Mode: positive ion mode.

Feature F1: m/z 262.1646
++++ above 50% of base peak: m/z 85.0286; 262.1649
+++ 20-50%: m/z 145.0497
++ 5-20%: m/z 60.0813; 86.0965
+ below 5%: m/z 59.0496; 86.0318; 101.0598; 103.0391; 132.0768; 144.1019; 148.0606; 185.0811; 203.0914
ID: Fragments are those of a acylcarnitine. Mass fits CAR 5:0;O, C12H23NO5, as [M+H]+. The places of the oxygens and of any double bond are not determined. Observed at 23 s.
Annotated peaks: m/z 60.0813 C3H10N+; m/z 85.0286 C4H5O2+; m/z 86.0965 C5H12N+; m/z 145.0497 C6H9O4+; m/z 185.0811 C9H13O4+; m/z 262.1649 precursor

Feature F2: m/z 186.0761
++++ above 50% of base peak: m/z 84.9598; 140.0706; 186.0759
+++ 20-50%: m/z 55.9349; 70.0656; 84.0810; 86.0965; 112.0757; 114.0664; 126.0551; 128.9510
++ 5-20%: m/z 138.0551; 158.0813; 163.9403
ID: Ion formula C8H12NO4+; adduct and structure open. Observed at 26 s.
Possible structures for C8H11NO4 [M+H]+ (probability): 1-(2-oxopropanoyl)pyrrolidine-2-carboxylic acid, CC(=O)C(=O)N1CCCC1C(=O)O, p=0.26; none of these, p=0.74
Annotated peaks: m/z 70.0656 C4H8N+; m/z 84.0810 C5H10N+; m/z 86.0965 C5H12N+; m/z 112.0757 C6H10NO+; m/z 126.0551 C6H8NO2+; m/z 138.0551 C7H8NO2+; m/z 140.0706 C7H10NO2+; m/z 158.0813 C7H12NO3+; m/z 186.0759 precursor

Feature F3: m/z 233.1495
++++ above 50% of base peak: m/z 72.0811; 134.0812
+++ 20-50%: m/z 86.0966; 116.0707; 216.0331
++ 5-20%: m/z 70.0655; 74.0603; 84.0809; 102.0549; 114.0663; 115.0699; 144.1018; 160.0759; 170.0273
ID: Ion C10H21N2O4+, likely [M+H]+ of C10H20N2O4; structure open. Observed at 27 s.
Possible structures for C10H20N2O4 [M+H]+ (probability): COC(=O)C(NC(=O)C(N)C(C)C)C(C)O (in silico), p=0.20; none of these, p=0.80
Annotated peaks: m/z 70.0655 C4H8N+; m/z 72.0811 C4H10N+; m/z 74.0603 C3H8NO+; m/z 84.0809 C5H10N+; m/z 86.0966 C5H12N+; m/z 102.0549 C4H8NO2+; m/z 116.0707 C5H10NO2+; m/z 134.0812 C5H12NO3+; m/z 144.1018 C7H14NO2+

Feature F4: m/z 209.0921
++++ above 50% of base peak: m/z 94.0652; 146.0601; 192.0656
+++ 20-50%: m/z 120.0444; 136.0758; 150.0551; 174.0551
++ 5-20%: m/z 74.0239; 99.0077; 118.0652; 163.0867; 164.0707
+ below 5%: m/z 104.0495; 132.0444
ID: Neutral formula C10H12N2O3 ([M+H]+); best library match Kynurenine, SMILES c1cccc(C(=O)CC(N)C(=O)O)c1N. Observed at 27 s.
Annotated peaks: m/z 74.0239 C2H4NO2+; m/z 94.0652 C6H8N+; m/z 99.0077 C4H3O3+; m/z 104.0495 C7H6N+; m/z 118.0652 C8H8N+; m/z 120.0444 C7H6NO+; m/z 132.0444 C8H6NO+; m/z 136.0758 C8H10NO+; m/z 146.0601 C9H8NO+; m/z 150.0551 C8H8NO2+; m/z 163.0867 C9H11N2O+; m/z 164.0707 C9H10NO2+; m/z 174.0551 C10H8NO2+; m/z 192.0656 C10H10NO3+

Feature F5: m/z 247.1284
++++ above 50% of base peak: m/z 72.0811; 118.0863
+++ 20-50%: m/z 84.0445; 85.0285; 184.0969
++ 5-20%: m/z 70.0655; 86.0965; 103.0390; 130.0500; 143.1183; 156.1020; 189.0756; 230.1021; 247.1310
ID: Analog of gamma-Glutamylleucine (CC(C)CC(NC(=O)CCC(N)C(=O)O)C(=O)O); mass difference -14.0157, -CH2. 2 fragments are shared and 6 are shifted. Likely C10H18N2O5, observed as [M+H]+. Most simply one CH2 fewer (demethylated form or lower homolog), position undetermined. The formula is firmer than the structure. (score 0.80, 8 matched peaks). Observed at 28 s.
Annotated peaks: m/z 72.0811 C4H10N+; m/z 84.0445 C4H6NO+; m/z 86.0965 C5H12N+; m/z 118.0863 C5H12NO2+; m/z 130.0500 C5H8NO3+; m/z 156.1020 C8H14NO2+; m/z 184.0969 C9H14NO3+; m/z 230.1021 C10H16NO5+; m/z 247.1310 precursor

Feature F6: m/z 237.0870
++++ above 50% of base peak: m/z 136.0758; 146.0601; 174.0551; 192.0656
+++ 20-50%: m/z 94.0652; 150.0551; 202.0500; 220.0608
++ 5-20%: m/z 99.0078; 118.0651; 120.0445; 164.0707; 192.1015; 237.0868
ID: Neutral formula C11H12N2O4 ([M+H]+); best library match Formylkynurenine, SMILES N(C=O)c1ccccc1C(=O)CC(N)C(=O)O. Observed at 29 s.
Annotated peaks: m/z 94.0652 C6H8N+; m/z 99.0078 C4H3O3+; m/z 118.0651 C8H8N+; m/z 120.0445 C7H6NO+; m/z 136.0758 C8H10NO+; m/z 146.0601 C9H8NO+; m/z 150.0551 C8H8NO2+; m/z 164.0707 C9H10NO2+; m/z 174.0551 C10H8NO2+; m/z 192.0656 C10H10NO3+; m/z 202.0500 C11H8NO3+; m/z 220.0608 C11H10NO4+; m/z 237.0868 precursor

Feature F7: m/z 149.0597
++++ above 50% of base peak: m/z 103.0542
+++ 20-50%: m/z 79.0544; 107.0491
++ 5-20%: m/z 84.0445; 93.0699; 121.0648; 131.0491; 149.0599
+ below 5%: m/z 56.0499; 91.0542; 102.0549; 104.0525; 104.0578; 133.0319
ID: Ion C9H9O2+, likely [M+H]+ of C9H8O2; structure open. Observed at 29 s.
Annotated peaks: m/z 79.0544 C6H7+; m/z 93.0699 C7H9+; m/z 103.0542 C8H7+; m/z 107.0491 C7H7O+; m/z 121.0648 C8H9O+; m/z 131.0491 C9H7O+; m/z 149.0599 precursor

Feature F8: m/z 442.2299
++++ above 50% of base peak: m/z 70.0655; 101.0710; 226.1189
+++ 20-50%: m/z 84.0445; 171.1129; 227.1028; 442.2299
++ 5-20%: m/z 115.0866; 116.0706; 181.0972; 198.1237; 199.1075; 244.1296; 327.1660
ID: Ion C19H32N5O7+, likely [M+H]+ of C19H31N5O7; structure open. Class: Polypeptides. Observed at 29 s.
Possible structures for C19H31N5O7 [M+H]+ (probability): CC(O)C(N)C(=O)N1CCCC1C(=O)NC(CCC(N)=O)C(=O)N1CCCC1C(=O)O (in silico), p=0.20; none of these, p=0.80
Annotated peaks: m/z 70.0655 C4H8N+; m/z 84.0445 C4H6NO+; m/z 101.0710 C4H9N2O+; m/z 115.0866 C5H11N2O+; m/z 116.0706 C5H10NO2+; m/z 171.1129 C8H15N2O2+; m/z 181.0972 C9H13N2O2+; m/z 198.1237 C9H16N3O2+; m/z 199.1075 C9H15N2O3+; m/z 226.1189 C10H16N3O3+; m/z 227.1028 C10H15N2O4+; m/z 244.1296 C10H18N3O4+; m/z 327.1660 C14H23N4O5+; m/z 442.2299 precursor

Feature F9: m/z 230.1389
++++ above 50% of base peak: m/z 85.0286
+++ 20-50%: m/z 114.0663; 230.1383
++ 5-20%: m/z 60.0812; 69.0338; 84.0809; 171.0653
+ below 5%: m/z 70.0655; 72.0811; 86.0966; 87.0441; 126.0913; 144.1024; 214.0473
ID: CAR 4:1, C11H19NO4, [M+H]+; acylcarnitine by its class-specific fragments. Double-bond position and branching are not determined. Observed at 30 s.
Annotated peaks: m/z 60.0812 C3H10N+; m/z 69.0338 C4H5O+; m/z 84.0809 C5H10N+; m/z 85.0286 C4H5O2+; m/z 126.0913 C7H12NO+; m/z 171.0653 C8H11O4+; m/z 230.1383 precursor

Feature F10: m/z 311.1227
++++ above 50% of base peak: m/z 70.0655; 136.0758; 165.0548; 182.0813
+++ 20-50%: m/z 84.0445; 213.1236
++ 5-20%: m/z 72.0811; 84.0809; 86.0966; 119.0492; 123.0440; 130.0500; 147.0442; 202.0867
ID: C14H18N2O6, [M+H]+: Glutamyltyrosine or an isomer (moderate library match). NC(CCC(O)=NC(Cc1ccc(O)cc1)C(=O)O)C(=O)O The spectrum does not separate it from alpha-Glutamyl-Tyrosine (NC(CCC(=O)O)C(=O)NC(Cc1ccc(O)cc1)C(=O)O). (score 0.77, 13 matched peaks). Observed at 30 s.
Annotated peaks: m/z 84.0445 C4H6NO+; m/z 119.0492 C8H7O+; m/z 123.0440 C7H7O2+; m/z 130.0500 C5H8NO3+; m/z 136.0758 C8H10NO+; m/z 147.0442 C9H7O2+; m/z 165.0548 C9H9O3+; m/z 182.0813 C9H12NO3+; m/z 202.0867 C12H12NO2+

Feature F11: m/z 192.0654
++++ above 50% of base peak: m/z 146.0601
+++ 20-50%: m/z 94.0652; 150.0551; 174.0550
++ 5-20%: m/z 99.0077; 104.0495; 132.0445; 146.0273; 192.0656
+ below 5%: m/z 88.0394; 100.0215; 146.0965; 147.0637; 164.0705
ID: Ion formula C10H10NO3+; adduct and structure open. May be an in-source fragment. Observed at 31 s.
Annotated peaks: m/z 88.0394 C3H6NO2+; m/z 94.0652 C6H8N+; m/z 99.0077 C4H3O3+; m/z 104.0495 C7H6N+; m/z 132.0445 C8H6NO+; m/z 146.0601 C9H8NO+; m/z 150.0551 C8H8NO2+; m/z 164.0705 C9H10NO2+; m/z 174.0550 C10H8NO2+; m/z 192.0656 precursor

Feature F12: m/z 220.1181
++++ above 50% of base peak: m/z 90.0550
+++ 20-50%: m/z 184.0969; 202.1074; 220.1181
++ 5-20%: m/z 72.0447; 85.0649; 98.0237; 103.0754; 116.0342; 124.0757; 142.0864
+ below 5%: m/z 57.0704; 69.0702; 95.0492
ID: C9H17NO5, seen as [M+H]+. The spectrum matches pantothenic acid, CC(C)(CO)C(O)C(=O)NCCC(=O)O (MSI level 2). Observed at 32 s.
Annotated peaks: m/z 57.0704 C4H9+; m/z 69.0702 C5H9+; m/z 72.0447 C3H6NO+; m/z 85.0649 C5H9O+; m/z 90.0550 C3H8NO2+; m/z 95.0492 C6H7O+; m/z 98.0237 C4H4NO2+; m/z 103.0754 C5H11O2+; m/z 116.0342 C4H6NO3+; m/z 124.0757 C7H10NO+; m/z 142.0864 C7H12NO2+; m/z 184.0969 C9H14NO3+; m/z 202.1074 C9H16NO4+; m/z 220.1181 precursor

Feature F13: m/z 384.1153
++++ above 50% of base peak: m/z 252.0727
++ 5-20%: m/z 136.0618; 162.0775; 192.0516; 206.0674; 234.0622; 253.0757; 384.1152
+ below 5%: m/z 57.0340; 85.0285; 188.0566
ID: C14H17N5O8, seen as [M+H]+. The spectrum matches S-N6-succinyladenosine, O=C(O)CC(Nc1ncnc2c1ncn2C1OC(CO)C(O)C1O)C(=O)O (MSI level 2). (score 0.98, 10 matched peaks). Observed at 32 s.
Annotated peaks: m/z 57.0340 C3H5O+; m/z 85.0285 C4H5O2+; m/z 136.0618 C5H6N5+ protonated adenine; m/z 162.0775 C7H8N5+; m/z 188.0566 C8H6N5O+; m/z 192.0516 C7H6N5O2+; m/z 206.0674 C8H8N5O2+; m/z 234.0622 C9H8N5O3+; m/z 252.0727 C9H10N5O4+; m/z 384.1152 precursor

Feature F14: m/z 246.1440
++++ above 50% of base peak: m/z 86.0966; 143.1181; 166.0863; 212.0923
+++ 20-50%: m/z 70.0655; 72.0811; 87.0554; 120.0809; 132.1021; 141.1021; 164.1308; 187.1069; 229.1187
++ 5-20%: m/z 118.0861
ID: Ion C10H20N3O4+, likely [M+H]+ of C10H19N3O4; structure open. Observed at 33 s.
Annotated peaks: m/z 70.0655 C4H8N+; m/z 72.0811 C4H10N+; m/z 86.0966 C5H12N+; m/z 87.0554 C3H7N2O+; m/z 118.0861 C5H12NO2+; m/z 120.0809 C8H10N+; m/z 132.1021 C6H14NO2+; m/z 141.1021 C7H13N2O+; m/z 143.1181 C7H15N2O+; m/z 166.0863 C9H12NO2+; m/z 187.1069 C8H15N2O3+; m/z 229.1187 C10H17N2O4+

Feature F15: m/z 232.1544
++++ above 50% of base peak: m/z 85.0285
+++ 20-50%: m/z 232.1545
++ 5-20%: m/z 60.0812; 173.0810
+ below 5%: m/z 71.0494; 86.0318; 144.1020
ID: [M]+ of CAR 4:0, C11H22NO4; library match, given at the level the spectrum supports. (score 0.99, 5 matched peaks). Observed at 34 s.
Annotated peaks: m/z 60.0812 C3H10N+; m/z 71.0494 C4H7O+; m/z 85.0285 C4H5O2+; m/z 144.1020 C7H14NO2+; m/z 173.0810 C8H13O4+; m/z 232.1545 precursor

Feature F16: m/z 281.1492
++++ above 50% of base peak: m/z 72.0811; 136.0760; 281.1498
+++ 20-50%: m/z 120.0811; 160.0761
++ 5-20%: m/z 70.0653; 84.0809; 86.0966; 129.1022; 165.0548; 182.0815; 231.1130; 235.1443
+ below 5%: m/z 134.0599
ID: Ion C14H21N2O4+, likely [M+H]+ of C14H20N2O4; structure open. Observed at 35 s.
Possible structures for C14H20N2O4 [M+H]+ (probability): Val-Tyr, CC(C)C(N)C(=O)NC(Cc1ccc(O)cc1)C(=O)O, p=0.17; Tyrosyl-Valine, CC(C)C(NC(=O)C(N)Cc1ccc(O)cc1)C(=O)O, p=0.04; none of these, p=0.79
Annotated peaks: m/z 70.0653 C4H8N+; m/z 72.0811 C4H10N+; m/z 84.0809 C5H10N+; m/z 86.0966 C5H12N+; m/z 120.0811 C8H10N+; m/z 129.1022 C6H13N2O+; m/z 134.0599 C8H8NO+; m/z 136.0760 C8H10NO+; m/z 160.0761 C10H10NO+; m/z 165.0548 C9H9O3+; m/z 182.0815 C9H12NO3+; m/z 231.1130 C13H15N2O2+; m/z 235.1443 C13H19N2O2+; m/z 281.1498 precursor

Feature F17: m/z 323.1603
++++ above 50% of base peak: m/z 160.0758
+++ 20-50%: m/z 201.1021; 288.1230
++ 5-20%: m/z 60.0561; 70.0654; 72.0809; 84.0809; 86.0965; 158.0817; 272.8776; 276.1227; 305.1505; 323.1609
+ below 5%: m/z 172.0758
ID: Ion C16H23N2O5+, likely [M+H]+ of C16H22N2O5; structure open. Observed at 35 s.
Possible structures for C16H22N2O5 [M+H]+ (probability): CC1OC(NCCc2c[nH]c3ccc(O)cc23)C(O)C(O)C1O (in silico), p=0.07; CC1OC(O)C(NCCc2c[nH]c3ccc(O)cc23)C(O)C1O (in silico), p=0.05; none of these, p=0.88
Annotated peaks: m/z 70.0654 C4H8N+; m/z 72.0809 C4H10N+; m/z 84.0809 C5H10N+; m/z 86.0965 C5H12N+; m/z 158.0817 C7H12NO3+; m/z 160.0758 C10H10NO+; m/z 172.0758 C11H10NO+; m/z 201.1021 C12H13N2O+; m/z 276.1227 C15H18NO4+; m/z 288.1230 C16H18NO4+; m/z 305.1505 C16H21N2O4+; m/z 323.1609 precursor

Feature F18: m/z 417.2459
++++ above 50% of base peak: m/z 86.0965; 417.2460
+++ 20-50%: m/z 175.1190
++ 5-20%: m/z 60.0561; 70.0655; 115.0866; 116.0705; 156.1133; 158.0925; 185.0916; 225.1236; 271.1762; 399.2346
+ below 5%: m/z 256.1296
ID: Ion C17H33N6O6+, likely [M+H]+ of C17H32N6O6; structure open. Observed at 38 s.
Annotated peaks: m/z 70.0655 C4H8N+; m/z 86.0965 C5H12N+; m/z 115.0866 C5H11N2O+; m/z 116.0705 C5H10NO2+; m/z 156.1133 C7H14N3O+; m/z 158.0925 C6H12N3O2+; m/z 175.1190 C6H15N4O2+; m/z 185.0916 C8H13N2O3+; m/z 225.1236 C11H17N2O3+; m/z 256.1296 C11H18N3O4+; m/z 271.1762 C12H23N4O3+; m/z 399.2346 C17H31N6O5+; m/z 417.2460 precursor

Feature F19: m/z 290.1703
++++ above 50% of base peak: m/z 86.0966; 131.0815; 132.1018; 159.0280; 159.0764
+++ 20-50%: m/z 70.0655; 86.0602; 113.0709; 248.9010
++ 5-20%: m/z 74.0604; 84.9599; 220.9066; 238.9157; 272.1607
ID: Ion C12H24N3O5+, likely [M+H]+ of C12H23N3O5; structure open. Observed at 41 s.
Possible structures for C12H23N3O5 [M+H]+ (probability): Gly-Thr-Leu, CC(C)CC(NC(=O)C(NC(=O)CN)C(C)O)C(=O)O, p=0.14; Gly-Thr-Ile, CCC(C)C(NC(=O)C(NC(=O)CN)C(C)O)C(=O)O, p=0.03; none of these, p=0.83
Annotated peaks: m/z 70.0655 C4H8N+; m/z 74.0604 C3H8NO+; m/z 86.0602 C4H8NO+; m/z 86.0966 C5H12N+; m/z 113.0709 C5H9N2O+; m/z 131.0815 C5H11N2O2+; m/z 132.1018 C6H14NO2+; m/z 159.0280 C6H7O5+; m/z 159.0764 C6H11N2O3+; m/z 272.1607 C12H22N3O4+

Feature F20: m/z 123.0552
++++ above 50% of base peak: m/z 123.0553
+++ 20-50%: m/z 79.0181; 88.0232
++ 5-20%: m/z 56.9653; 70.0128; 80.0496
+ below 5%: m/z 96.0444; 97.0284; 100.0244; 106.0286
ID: Ion C6H7N2O+, likely [M+H]+ of C6H6N2O; structure open. Observed at 41 s.
Possible structures for C6H6N2O [M+H]+ (probability): Nicotinamide, NC(=O)c1cccnc1, p=0.42; none of these, p=0.58
Annotated peaks: m/z 79.0181 C5H3O+; m/z 80.0496 C5H6N+; m/z 96.0444 C5H6NO+; m/z 123.0553 precursor

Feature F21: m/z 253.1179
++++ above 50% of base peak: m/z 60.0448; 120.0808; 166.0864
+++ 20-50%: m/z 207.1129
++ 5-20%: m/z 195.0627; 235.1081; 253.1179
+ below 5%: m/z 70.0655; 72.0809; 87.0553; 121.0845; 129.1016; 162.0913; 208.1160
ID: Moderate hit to Ser-phe, NC(CO)C(=O)NC(Cc1ccccc1)C(=O)O; C12H16N2O4 as [M+H]+. The formula is firmer than the structure. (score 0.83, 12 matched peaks). Observed at 43 s.
Annotated peaks: m/z 60.0448 C2H6NO+; m/z 70.0655 C4H8N+; m/z 72.0809 C4H10N+; m/z 87.0553 C3H7N2O+; m/z 120.0808 C8H10N+; m/z 129.1016 C6H13N2O+; m/z 162.0913 C10H12NO+; m/z 166.0864 C9H12NO2+; m/z 207.1129 C11H15N2O2+; m/z 235.1081 C12H15N2O3+; m/z 253.1179 precursor

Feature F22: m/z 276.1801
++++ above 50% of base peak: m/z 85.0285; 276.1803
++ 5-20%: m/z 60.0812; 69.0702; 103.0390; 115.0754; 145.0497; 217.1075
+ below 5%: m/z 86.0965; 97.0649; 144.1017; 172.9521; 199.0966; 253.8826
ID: Fragments are those of a acylcarnitine. Mass fits CAR 6:0;O, C13H25NO5, as [M+H]+. Observed at 44 s.
Annotated peaks: m/z 60.0812 C3H10N+; m/z 69.0702 C5H9+; m/z 85.0285 C4H5O2+; m/z 103.0390 C4H7O3+; m/z 115.0754 C6H11O2+; m/z 144.1017 C7H14NO2+; m/z 145.0497 C6H9O4+; m/z 217.1075 C10H17O5+; m/z 276.1803 precursor

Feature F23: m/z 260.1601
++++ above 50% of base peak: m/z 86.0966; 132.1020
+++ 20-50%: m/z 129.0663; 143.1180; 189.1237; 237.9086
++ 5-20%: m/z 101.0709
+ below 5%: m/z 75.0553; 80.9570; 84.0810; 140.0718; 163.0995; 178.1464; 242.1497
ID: Ion C11H22N3O4+, likely [M+H]+ of C11H21N3O4; structure open. Observed at 45 s.
Possible structures for C11H21N3O4 [M+H]+ (probability): Ala-Gly-Leu, CC(C)CC(NC(=O)CNC(=O)C(C)N)C(=O)O, p=0.45; Ala-Gly-Ile, CCC(C)C(NC(=O)CNC(=O)C(C)N)C(=O)O, p=0.07; none of these, p=0.48
Annotated peaks: m/z 75.0553 C2H7N2O+; m/z 84.0810 C5H10N+; m/z 86.0966 C5H12N+; m/z 101.0709 C4H9N2O+; m/z 129.0663 C5H9N2O2+; m/z 132.1020 C6H14NO2+; m/z 143.1180 C7H15N2O+; m/z 189.1237 C8H17N2O3+; m/z 242.1497 C11H20N3O3+

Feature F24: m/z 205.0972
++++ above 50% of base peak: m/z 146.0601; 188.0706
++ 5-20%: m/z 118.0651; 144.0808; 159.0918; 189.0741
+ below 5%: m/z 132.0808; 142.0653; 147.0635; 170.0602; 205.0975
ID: Neutral formula C11H12N2O2 ([M+H]+); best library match Tryptophan, SMILES NC(Cc1c[nH]c2ccccc12)C(=O)O. The spectrum does not separate it from O=C(O)CNCc1c[nH]c2ccccc12. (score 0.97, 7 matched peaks). Observed at 47 s.
Annotated peaks: m/z 118.0651 C8H8N+; m/z 132.0808 C9H10N+; m/z 142.0653 C10H8N+; m/z 144.0808 C10H10N+; m/z 146.0601 C9H8NO+; m/z 159.0918 C10H11N2+; m/z 170.0602 C11H8NO+; m/z 188.0706 C11H10NO2+; m/z 205.0975 precursor

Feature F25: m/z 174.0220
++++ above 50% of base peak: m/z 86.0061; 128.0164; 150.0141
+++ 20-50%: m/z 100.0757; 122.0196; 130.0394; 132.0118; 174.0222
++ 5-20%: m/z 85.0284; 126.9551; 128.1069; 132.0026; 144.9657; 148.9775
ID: Ion formula C6H8NO3S+; adduct and structure open. Observed at 50 s.
Possible structures for C6H7NO3S [M+H]+ (probability): 7-oxo-4-thia-1-azabicyclo[3.2.0]heptane-2-carboxylic acid, O=C(O)C1CSC2CC(=O)N21, p=0.17; CC(=O)C1=NC(C(=O)O)CS1 (in silico), p=0.16; 7-oxo-4-thia-1-azabicyclo[3.2.0]heptane-3-carboxylic acid, O=C(O)C1CN2C(=O)CC2S1, p=0.04; none of these, p=0.63
Annotated peaks: m/z 85.0284 C4H5O2+; m/z 86.0061 C3H4NS+; m/z 128.0164 C5H6NOS+; m/z 132.0118 C4H6NO2S+; m/z 174.0222 precursor

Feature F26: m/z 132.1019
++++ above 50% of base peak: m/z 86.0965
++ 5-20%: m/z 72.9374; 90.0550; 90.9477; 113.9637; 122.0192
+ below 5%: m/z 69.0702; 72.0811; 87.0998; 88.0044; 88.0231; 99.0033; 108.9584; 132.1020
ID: Ion C6H14NO2+, likely [M+H]+ of C6H13NO2; structure open. Observed at 51 s.
Possible structures for C6H13NO2 [M+H]+ (probability): Leucine, CC(C)CC(N)C(=O)O, p=0.29; Isoleucine, CCC(C)C(N)C(=O)O, p=0.12; Norleucine, CCCCC(N)C(=O)O, p=0.05; none of these, p=0.54
Annotated peaks: m/z 69.0702 C5H9+; m/z 86.0965 C5H12N+; m/z 90.0550 C3H8NO2+; m/z 132.1020 precursor

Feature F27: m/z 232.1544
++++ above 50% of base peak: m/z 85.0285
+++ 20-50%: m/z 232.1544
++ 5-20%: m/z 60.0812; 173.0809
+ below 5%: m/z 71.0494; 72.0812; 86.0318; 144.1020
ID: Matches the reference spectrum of CAR 4:0: C11H22NO4, ion [M]+. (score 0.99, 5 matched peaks). Observed at 64 s.
Annotated peaks: m/z 60.0812 C3H10N+; m/z 71.0494 C4H7O+; m/z 85.0285 C4H5O2+; m/z 144.1020 C7H14NO2+; m/z 173.0809 C8H13O4+; m/z 232.1544 precursor

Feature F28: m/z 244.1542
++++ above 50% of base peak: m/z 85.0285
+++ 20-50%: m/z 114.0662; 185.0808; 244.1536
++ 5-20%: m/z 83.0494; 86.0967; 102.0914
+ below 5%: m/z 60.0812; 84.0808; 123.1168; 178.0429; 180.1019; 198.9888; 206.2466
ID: [M+H]+ of CAR 5:1, C12H21NO4 (rule-based lipid annotation). The chain is known only by its carbons and double bonds. Observed at 66 s.
Annotated peaks: m/z 60.0812 C3H10N+; m/z 83.0494 C5H7O+; m/z 85.0285 C4H5O2+; m/z 86.0967 C5H12N+; m/z 102.0914 C5H12NO+; m/z 185.0808 C9H13O4+; m/z 244.1536 precursor

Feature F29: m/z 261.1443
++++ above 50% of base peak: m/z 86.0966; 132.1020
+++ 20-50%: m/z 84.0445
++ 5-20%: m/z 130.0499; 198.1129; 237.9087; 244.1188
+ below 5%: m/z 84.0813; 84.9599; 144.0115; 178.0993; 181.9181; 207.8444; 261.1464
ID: Level 2: gamma-Glutamylleucine | C11H20N2O5 | [M+H]+ | N(C(=O)CCC(N)C(=O)O)C(CC(C)C)C(=O)O Regioisomers cannot be ruled out by MS2. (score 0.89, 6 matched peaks). Observed at 67 s.
Annotated peaks: m/z 84.0445 C4H6NO+; m/z 86.0966 C5H12N+; m/z 130.0499 C5H8NO3+; m/z 132.1020 C6H14NO2+; m/z 198.1129 C10H16NO3+; m/z 244.1188 C11H18NO5+; m/z 261.1464 precursor

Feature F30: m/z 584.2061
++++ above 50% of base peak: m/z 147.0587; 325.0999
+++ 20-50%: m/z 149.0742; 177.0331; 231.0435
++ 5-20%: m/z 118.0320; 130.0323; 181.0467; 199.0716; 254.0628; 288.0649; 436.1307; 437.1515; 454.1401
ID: Ion C21H38N5O10S2+, likely [M+H]+ of C21H37N5O10S2; structure open. Observed at 69 s.
Possible structures for C21H37N5O10S2 [M+H]+ (probability): CC(C)(CO)C(O)C(=O)NCCC(=O)NCCSSCC(NC(=O)CCC(N)C(=O)O)C(=O)NCC(=O)O (in silico), p=0.20; none of these, p=0.80
Annotated peaks: m/z 118.0320 C4H8NOS+; m/z 130.0323 C5H8NOS+; m/z 147.0587 C5H11N2OS+; m/z 149.0742 C5H13N2OS+; m/z 181.0467 C5H13N2OS2+; m/z 199.0716 C8H11N2O4+; m/z 454.1401 C18H24N5O7S+

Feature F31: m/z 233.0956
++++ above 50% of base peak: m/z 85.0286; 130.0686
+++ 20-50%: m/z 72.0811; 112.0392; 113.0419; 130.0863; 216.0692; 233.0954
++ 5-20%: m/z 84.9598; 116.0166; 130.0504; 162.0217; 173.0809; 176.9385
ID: Ion C9H17N2O3S+, likely [M+H]+ of C9H16N2O3S; structure open. Observed at 73 s.
Possible structures for C9H16N2O3S [M+H]+ (probability): CCCC1NC(C(=O)NCC(=O)O)CS1 (in silico), p=0.12; CC(C)C1NC(C(=O)NCC(=O)O)CS1 (in silico), p=0.05; none of these, p=0.83
Annotated peaks: m/z 72.0811 C4H10N+; m/z 85.0286 C4H5O2+; m/z 112.0392 C5H6NO2+; m/z 113.0419 C6H9S+; m/z 116.0166 C4H6NOS+; m/z 130.0504 C5H8NO3+; m/z 130.0686 C6H12NS+; m/z 130.0863 C6H12NO2+; m/z 162.0217 C5H8NO3S+; m/z 216.0692 C9H14NO3S+; m/z 233.0954 precursor

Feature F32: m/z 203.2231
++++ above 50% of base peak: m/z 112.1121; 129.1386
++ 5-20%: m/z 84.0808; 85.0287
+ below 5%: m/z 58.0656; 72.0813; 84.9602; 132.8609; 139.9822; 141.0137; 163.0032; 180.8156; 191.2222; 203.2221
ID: [M+H]+ of Spermine (C10H26N4); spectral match. NCCCNCCCCNCCCN. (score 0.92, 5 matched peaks). Observed at 74 s.
Annotated peaks: m/z 58.0656 C3H8N+; m/z 72.0813 C4H10N+; m/z 84.0808 C5H10N+; m/z 129.1386 C7H17N2+; m/z 203.2221 precursor

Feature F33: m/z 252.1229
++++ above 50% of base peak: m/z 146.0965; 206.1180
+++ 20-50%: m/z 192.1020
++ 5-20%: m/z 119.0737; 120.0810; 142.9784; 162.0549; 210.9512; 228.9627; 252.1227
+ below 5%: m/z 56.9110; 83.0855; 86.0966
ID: Ion C13H18NO4+, likely [M+H]+ of C13H17NO4; structure open. Class: Carboxylic acids and derivatives. Observed at 77 s.
Possible structures for C13H17NO4 [M+H]+ (probability): COC(=O)C(C)NC(Cc1ccccc1)C(=O)O (in silico), p=0.10; 1-methyl hydrogen 3-phenyl-2(s),2'(s)-iminodipropionate, COC(=O)C(Cc1ccccc1)NC(C)C(=O)O, p=0.08; CC(CC(=O)O)NC(Cc1ccccc1)C(=O)O (in silico), p=0.04; none of these, p=0.78
Annotated peaks: m/z 83.0855 C6H11+; m/z 86.0966 C5H12N+; m/z 120.0810 C8H10N+; m/z 146.0965 C10H12N+; m/z 162.0549 C9H8NO2+; m/z 192.1020 C11H14NO2+; m/z 206.1180 C12H16NO2+; m/z 252.1227 precursor
